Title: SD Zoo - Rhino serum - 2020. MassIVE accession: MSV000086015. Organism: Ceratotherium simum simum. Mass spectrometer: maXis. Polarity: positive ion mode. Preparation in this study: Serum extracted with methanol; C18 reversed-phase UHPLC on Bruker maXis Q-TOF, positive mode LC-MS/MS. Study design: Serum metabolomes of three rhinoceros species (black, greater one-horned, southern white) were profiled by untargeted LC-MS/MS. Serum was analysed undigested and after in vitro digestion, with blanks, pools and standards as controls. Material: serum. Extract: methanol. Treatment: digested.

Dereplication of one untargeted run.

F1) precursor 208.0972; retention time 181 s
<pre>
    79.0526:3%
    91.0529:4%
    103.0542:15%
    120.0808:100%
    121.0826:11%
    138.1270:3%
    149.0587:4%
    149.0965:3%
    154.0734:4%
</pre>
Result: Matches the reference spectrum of N-acetylphenylalanine. Formula C11H13NO3, ion [M+H]+, structure CC(=O)NC(Cc1ccccc1)C(=O)O. Class: Organic acids and derivatives > Carboxylic acids and derivatives.
Fragment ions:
103.0542: C8H7+ (loss of C3H7NO3)
120.0808: C8H10N+ phenylalanine immonium
149.0587: C9H9O2+ (loss of C2H5NO)

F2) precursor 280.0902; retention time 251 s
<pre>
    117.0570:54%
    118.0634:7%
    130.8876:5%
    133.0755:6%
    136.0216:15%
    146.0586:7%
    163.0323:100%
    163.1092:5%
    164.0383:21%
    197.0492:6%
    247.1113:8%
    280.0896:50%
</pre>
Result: Ion C16H14N3S+, likely [M+H]+ of C16H13N3S; structure open. Class: Thioethers. Confidence 0.95.
Fragment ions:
117.0570: C8H7N+•
133.0755: C8H9N2+ (loss of C8H5NS)
136.0216: C7H6NS+ (loss of C9H8N2)
163.0323: C8H7N2S+ (loss of C8H7N)
280.0896: precursor

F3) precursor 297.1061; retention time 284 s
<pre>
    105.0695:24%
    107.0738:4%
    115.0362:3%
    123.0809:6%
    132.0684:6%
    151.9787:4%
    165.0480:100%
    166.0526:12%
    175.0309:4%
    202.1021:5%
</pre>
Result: Tentative composition C17H17N2OS+. Confidence 0.89.
Fragment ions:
105.0695: C8H9+ (loss of C9H8N2OS)
123.0809: C8H11O+ (loss of C9H6N2S)
165.0480: C8H9N2S+ (loss of C9H8O)

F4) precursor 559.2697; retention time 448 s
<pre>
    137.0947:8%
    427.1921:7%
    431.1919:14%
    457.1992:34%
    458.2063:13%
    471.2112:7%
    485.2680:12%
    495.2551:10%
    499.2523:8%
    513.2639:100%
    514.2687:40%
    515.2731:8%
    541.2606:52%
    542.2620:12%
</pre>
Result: Level 4: C25H32F2N10O3 | [M+H]+.
Fragment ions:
431.1919: C22H23N8O2+ (loss of C3H10F2N2O)
457.1992: C23H22FN10+ (loss of C2H11FO3)
458.2063: C20H25FN9O3+ (loss of C5H8FN)
485.2680: C23H31F2N10+ (loss of C2H2O3)
513.2639: C24H31F2N10O+ (loss of CH2O2)
541.2606: C25H31F2N10O2+ (loss of H2O)
